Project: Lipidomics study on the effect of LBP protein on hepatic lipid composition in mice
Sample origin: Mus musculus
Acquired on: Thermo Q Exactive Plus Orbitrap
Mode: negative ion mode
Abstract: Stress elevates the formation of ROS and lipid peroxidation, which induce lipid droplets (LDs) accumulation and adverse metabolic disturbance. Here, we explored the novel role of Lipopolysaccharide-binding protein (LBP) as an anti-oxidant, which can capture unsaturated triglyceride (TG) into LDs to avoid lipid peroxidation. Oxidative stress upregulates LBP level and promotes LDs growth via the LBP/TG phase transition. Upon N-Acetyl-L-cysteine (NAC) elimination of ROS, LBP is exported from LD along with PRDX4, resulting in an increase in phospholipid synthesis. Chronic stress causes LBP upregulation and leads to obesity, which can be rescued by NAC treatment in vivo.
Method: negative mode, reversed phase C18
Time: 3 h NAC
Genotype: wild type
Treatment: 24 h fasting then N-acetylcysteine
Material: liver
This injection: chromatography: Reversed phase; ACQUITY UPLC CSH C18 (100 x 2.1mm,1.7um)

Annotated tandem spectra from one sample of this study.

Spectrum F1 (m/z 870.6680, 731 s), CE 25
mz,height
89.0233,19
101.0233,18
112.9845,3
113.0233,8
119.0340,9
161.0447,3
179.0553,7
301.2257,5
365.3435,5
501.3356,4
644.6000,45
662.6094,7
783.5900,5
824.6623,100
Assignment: Ion formula C49H92NO11-; adduct and structure open. Estimated probability 1.00.
Peak assignments: 824.6623 = C48H90NO9- loss of CH2O2 | 662.6094 = C42H80NO4- | 644.6000 = C42H78NO3- | 179.0553 = C6H11O6- | 119.0340 = C4H7O4-

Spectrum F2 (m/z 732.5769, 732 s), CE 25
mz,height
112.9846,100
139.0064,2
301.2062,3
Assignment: Ion formula C42H79NNaO7-; adduct and structure open. This ion alone may not settle the call. Estimated probability 0.97.
Peak assignments: 112.9846 = C2H2NaO4-

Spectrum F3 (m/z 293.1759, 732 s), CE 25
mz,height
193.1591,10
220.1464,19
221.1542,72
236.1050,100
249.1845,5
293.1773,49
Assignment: Ion formula C17H25O4-; adduct and structure open. Estimated probability 1.00.
Peak assignments: 293.1773 = C17H25O4- precursor | 236.1050 = C13H16O4-• | 221.1542 = C14H21O2- loss of C3H4O2 | 220.1464 = C14H20O2-• | 193.1591 = C13H21O-

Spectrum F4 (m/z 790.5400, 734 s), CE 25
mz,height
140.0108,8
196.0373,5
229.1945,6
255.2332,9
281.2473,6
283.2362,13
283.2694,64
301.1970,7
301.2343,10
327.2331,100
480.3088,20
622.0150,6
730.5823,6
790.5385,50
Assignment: C45H77NO8P-; most likely C45H78NO8P as [M-H]-. No structure assigned. Estimated probability 0.97.
Peak assignments: 790.5385 = C45H77NO8P- precursor | 480.3088 = C23H47NO7P- | 327.2331 = C22H31O2- | 255.2332 = C16H31O2- | 196.0373 = C5H11NO5P- | 140.0108 = C2H7NO4P-

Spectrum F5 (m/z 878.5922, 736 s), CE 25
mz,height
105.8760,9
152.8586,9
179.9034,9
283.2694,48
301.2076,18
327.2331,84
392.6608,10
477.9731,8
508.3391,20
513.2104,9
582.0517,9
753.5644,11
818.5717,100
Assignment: C49H85NO10P-; most likely C48H84NO8P as [M+HCOO]-. No structure assigned. Estimated probability 0.93.
Peak assignments: 818.5717 = C47H81NO8P- loss of C2H4O2 | 508.3391 = C25H51NO7P- | 327.2331 = C22H31O2-

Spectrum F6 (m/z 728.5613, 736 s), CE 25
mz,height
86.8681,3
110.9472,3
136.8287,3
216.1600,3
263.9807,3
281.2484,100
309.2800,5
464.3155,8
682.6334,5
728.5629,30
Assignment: C41H79NO7P-; most likely C41H80NO7P as [M-H]-. No structure assigned. Estimated probability 0.98.
Peak assignments: 728.5629 = C41H79NO7P- precursor | 464.3155 = C23H47NO6P- | 309.2800 = C20H37O2- | 281.2484 = C18H33O2-

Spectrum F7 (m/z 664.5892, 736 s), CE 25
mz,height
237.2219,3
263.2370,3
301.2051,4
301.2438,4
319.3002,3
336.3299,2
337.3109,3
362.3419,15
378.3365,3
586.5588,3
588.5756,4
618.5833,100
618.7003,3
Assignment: Ion formula C41H78NO5-; adduct and structure open. Class: Sphingolipids. Estimated probability 1.00.
Peak assignments: 618.5833 = C40H76NO3- loss of CH2O2 | 362.3419 = C24H44NO-

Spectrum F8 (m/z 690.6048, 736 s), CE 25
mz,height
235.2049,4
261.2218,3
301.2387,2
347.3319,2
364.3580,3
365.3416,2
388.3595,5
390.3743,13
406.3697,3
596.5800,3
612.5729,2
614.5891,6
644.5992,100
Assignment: Ion formula C43H80NO5-; adduct and structure open. Estimated probability 1.00.
Peak assignments: 644.5992 = C42H78NO3- loss of CH2O2 | 614.5891 = C41H76NO2- loss of C2H4O3 | 390.3743 = C26H48NO-

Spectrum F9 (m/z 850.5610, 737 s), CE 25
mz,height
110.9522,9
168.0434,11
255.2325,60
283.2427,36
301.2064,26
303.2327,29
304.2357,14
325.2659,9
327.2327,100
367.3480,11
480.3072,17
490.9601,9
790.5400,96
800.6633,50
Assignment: phosphatidylcholine; PC 16:0_22:6; C46H80NO8P; [M+HCOO]-. Chain lengths come from the fragments; sn-positions and double-bond positions are open.
Peak assignments: 790.5400 = C45H77NO8P- loss of C2H4O2 | 327.2327 = C22H31O2- | 303.2327 = C20H31O2- | 283.2427 = C21H31- | 255.2325 = C16H31O2- | 168.0434 = C4H11NO4P-

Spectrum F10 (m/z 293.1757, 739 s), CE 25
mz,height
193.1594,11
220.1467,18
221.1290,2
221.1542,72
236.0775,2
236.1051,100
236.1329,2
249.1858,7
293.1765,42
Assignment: Ion formula C17H25O4-; adduct and structure open. Estimated probability 1.00.
Peak assignments: 293.1765 = C17H25O4- precursor | 249.1858 = C16H25O2- loss of CO2 | 236.1051 = C13H16O4-• | 221.1542 = C14H21O2- loss of C3H4O2 | 220.1467 = C14H20O2-• | 193.1594 = C13H21O-

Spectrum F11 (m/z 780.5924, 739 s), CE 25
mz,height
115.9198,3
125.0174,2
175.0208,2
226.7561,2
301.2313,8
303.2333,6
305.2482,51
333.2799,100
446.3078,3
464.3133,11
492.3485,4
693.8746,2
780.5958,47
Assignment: C45H83NO7P-; most likely C45H84NO7P as [M-H]-. No structure assigned. Estimated probability 0.96.
Peak assignments: 780.5958 = C45H83NO7P- precursor | 464.3133 = C23H47NO6P- | 333.2799 = C22H37O2- | 305.2482 = C20H33O2- | 303.2333 = C20H31O2-

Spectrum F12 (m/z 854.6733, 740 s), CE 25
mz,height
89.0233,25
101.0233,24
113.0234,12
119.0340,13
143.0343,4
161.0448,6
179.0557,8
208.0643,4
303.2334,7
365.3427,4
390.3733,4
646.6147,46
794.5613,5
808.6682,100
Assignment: Ion formula C49H92NO10-; adduct and structure open. Estimated probability 1.00.
Peak assignments: 808.6682 = C48H90NO8- loss of CH2O2 | 646.6147 = C42H80NO3- | 390.3733 = C26H48NO- | 365.3427 = C24H45O2- | 303.2334 = C20H31O2- | 179.0557 = C6H11O6- | 161.0448 = C6H9O5- | 143.0343 = C6H7O4- | 119.0340 = C4H7O4- | 113.0234 = C5H5O3- | 101.0233 = C4H5O3- | 89.0233 = C3H5O3-

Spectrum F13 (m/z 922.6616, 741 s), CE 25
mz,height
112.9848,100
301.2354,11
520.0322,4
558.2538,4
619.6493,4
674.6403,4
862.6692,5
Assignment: Ion formula C50H93NNaO12-; adduct and structure open. This ion alone may not settle the call. Estimated probability 0.95.
Peak assignments: 558.2538 = C24H41NNaO12- | 112.9848 = C2H2NaO4-

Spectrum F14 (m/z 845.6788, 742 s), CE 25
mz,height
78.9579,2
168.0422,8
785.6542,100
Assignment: sphingomyelin; SM 41:1;O2; C46H93N2O6P; [M+HCOO]-.
Peak assignments: 785.6542 = C45H90N2O6P- loss of C2H4O2 | 168.0422 = C4H11NO4P-

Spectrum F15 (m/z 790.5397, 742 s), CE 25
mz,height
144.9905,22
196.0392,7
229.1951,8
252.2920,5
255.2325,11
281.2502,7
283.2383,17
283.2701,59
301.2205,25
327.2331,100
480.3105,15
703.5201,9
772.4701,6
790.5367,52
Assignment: C45H77NO8P-; most likely C45H78NO8P as [M-H]-. No structure assigned. Estimated probability 0.96.
Peak assignments: 790.5367 = C45H77NO8P- precursor | 327.2331 = C22H31O2- | 255.2325 = C16H31O2- | 229.1951 = C17H25- | 144.9905 = CH6O6P-

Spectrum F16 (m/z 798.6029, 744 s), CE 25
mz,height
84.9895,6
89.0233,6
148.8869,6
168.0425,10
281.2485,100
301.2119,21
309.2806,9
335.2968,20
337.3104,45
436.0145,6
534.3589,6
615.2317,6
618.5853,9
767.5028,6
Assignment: C45H85NO8P-; most likely C45H86NO8P as [M-H]-. No structure assigned. Estimated probability 0.95.
Peak assignments: 337.3104 = C22H41O2- | 309.2806 = C20H37O2- | 281.2485 = C18H33O2- | 168.0425 = C4H11NO4P-

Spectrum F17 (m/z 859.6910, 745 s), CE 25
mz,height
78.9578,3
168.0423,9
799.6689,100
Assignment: [M+HCOO]- of SM 42:1;O2, C47H95N2O6P (rule-based lipid annotation).
Peak assignments: 799.6689 = C46H92N2O6P- loss of C2H4O2 | 168.0423 = C4H11NO4P-

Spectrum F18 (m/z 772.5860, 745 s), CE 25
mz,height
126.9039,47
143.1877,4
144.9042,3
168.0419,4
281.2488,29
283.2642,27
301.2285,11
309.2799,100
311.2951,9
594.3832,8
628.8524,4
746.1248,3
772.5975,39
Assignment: Ion formula C43H83NO8P-; adduct and structure open. Class: Glycerophospholipids. Estimated probability 1.00.
Peak assignments: 311.2951 = C20H39O2- | 309.2799 = C20H37O2- | 283.2642 = C18H35O2- | 281.2488 = C18H33O2-

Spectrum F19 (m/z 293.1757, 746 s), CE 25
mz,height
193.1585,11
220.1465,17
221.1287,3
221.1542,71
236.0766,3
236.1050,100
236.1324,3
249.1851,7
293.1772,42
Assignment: Ion formula C17H25O4-; adduct and structure open. Estimated probability 1.00.
Peak assignments: 293.1772 = C17H25O4- precursor | 249.1851 = C16H25O2- loss of CO2 | 236.1050 = C13H16O4-• | 221.1542 = C14H21O2- loss of C3H4O2 | 220.1465 = C14H20O2-•

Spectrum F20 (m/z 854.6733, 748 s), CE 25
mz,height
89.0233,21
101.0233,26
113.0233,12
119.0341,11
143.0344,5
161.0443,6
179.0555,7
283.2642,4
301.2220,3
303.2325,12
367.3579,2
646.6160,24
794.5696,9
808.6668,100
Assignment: Ion formula C49H92NO10-; adduct and structure open. Estimated probability 1.00.
Peak assignments: 808.6668 = C48H90NO8- loss of CH2O2 | 303.2325 = C20H31O2- | 179.0555 = C6H11O6- | 143.0344 = C6H7O4- | 119.0341 = C4H7O4- | 113.0233 = C5H5O3-

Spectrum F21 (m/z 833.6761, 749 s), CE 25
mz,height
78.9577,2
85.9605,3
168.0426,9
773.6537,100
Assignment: [M+HCOO]- of SM 40:0;O2, C45H93N2O6P (rule-based lipid annotation).
Peak assignments: 773.6537 = C44H90N2O6P- loss of C2H4O2 | 168.0426 = C4H11NO4P-

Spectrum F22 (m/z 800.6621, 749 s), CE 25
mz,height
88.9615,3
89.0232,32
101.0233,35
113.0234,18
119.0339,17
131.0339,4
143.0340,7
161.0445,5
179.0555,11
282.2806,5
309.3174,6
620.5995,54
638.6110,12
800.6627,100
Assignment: Unknown.

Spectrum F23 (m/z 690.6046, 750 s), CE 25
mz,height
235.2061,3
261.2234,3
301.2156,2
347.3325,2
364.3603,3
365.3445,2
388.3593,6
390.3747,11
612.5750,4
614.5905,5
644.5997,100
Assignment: Ion formula C43H80NO5-; adduct and structure open. Estimated probability 1.00.
Peak assignments: 644.5997 = C42H78NO3- loss of CH2O2 | 390.3747 = C26H48NO-

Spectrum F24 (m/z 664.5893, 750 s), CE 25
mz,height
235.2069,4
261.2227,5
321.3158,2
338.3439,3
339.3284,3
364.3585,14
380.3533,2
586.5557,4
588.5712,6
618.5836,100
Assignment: Ion formula C41H78NO5-; adduct and structure open. Estimated probability 1.00.
Peak assignments: 618.5836 = C40H76NO3- loss of CH2O2 | 588.5712 = C39H74NO2- loss of C2H4O3 | 586.5557 = C39H72NO2- loss of C2H6O3 | 364.3585 = C24H46NO- | 261.2227 = C18H29O-

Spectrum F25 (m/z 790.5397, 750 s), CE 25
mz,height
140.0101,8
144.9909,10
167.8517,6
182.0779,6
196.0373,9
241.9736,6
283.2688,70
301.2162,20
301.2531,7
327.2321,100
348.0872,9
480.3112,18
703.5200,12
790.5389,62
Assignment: C45H77NO8P-; most likely C45H78NO8P as [M-H]-. No structure assigned. Class: Glycerophospholipids. Estimated probability 0.96.
Peak assignments: 790.5389 = C45H77NO8P- precursor | 480.3112 = C30H42NO4- | 327.2321 = C22H31O2- | 301.2531 = C21H33O- | 301.2162 = C20H29O2- | 196.0373 = C5H11NO5P- | 144.9909 = CH6O6P-

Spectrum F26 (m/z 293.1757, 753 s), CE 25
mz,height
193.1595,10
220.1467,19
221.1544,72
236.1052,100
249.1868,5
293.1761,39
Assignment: The ion is best explained as C17H25O4-.
Peak assignments: 293.1761 = C17H25O4- precursor | 236.1052 = C13H16O4-• | 221.1544 = C14H21O2- loss of C3H4O2 | 220.1467 = C14H20O2-• | 193.1595 = C13H21O-

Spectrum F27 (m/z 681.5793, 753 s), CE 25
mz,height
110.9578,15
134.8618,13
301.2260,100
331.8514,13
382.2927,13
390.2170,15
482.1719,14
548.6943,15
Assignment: No annotation.

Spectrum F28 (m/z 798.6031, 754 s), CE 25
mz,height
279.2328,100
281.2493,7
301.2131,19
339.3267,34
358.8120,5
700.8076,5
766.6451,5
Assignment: C45H85NO8P-; most likely C45H86NO8P as [M-H]-. No structure assigned. Estimated probability 0.98.
Peak assignments: 339.3267 = C22H43O2- | 281.2493 = C18H33O2- | 279.2328 = C18H31O2-

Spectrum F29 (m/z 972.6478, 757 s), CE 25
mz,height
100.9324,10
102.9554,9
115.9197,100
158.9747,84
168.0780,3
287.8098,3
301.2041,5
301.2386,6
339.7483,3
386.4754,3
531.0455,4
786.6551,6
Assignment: Unassigned.

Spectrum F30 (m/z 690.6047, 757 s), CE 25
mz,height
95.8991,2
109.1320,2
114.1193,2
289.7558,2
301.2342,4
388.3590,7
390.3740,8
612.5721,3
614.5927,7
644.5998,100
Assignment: Ion formula C43H80NO5-; adduct and structure open. Estimated probability 1.00.
Peak assignments: 644.5998 = C42H78NO3- loss of CH2O2 | 390.3740 = C26H48NO- | 388.3590 = C26H46NO-

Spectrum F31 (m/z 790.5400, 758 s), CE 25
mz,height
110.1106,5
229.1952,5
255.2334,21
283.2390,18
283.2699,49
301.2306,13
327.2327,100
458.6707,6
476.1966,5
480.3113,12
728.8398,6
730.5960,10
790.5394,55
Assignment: C45H77NO8P-; most likely C45H78NO8P as [M-H]-. No structure assigned. Class: Glycerophospholipids. Estimated probability 0.96.
Peak assignments: 790.5394 = C45H77NO8P- precursor | 480.3113 = C30H42NO4- | 327.2327 = C22H31O2- | 255.2334 = C16H31O2- | 229.1952 = C17H25-

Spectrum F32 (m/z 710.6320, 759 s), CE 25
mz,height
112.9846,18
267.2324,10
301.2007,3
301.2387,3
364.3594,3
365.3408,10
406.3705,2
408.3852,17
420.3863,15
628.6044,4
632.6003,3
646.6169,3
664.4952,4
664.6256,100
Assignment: Ion formula C43H84NO6-; adduct and structure open. Estimated probability 1.00.
Peak assignments: 664.6256 = C42H82NO4- loss of CH2O2 | 408.3852 = C26H50NO2- | 267.2324 = C17H31O2-

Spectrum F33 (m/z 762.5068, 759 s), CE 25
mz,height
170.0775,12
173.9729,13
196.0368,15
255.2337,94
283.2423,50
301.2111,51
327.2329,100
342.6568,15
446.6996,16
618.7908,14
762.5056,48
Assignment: Fragments are those of a phosphatidylethanolamine. Mass fits PE 16:0_22:6, C43H74NO8P, as [M-H]-.
Peak assignments: 762.5056 = C43H73NO8P- precursor | 327.2329 = C22H31O2- | 283.2423 = C21H31- | 255.2337 = C16H31O2- | 196.0368 = C9H8O5-• | 173.9729 = C5H3O5P-•
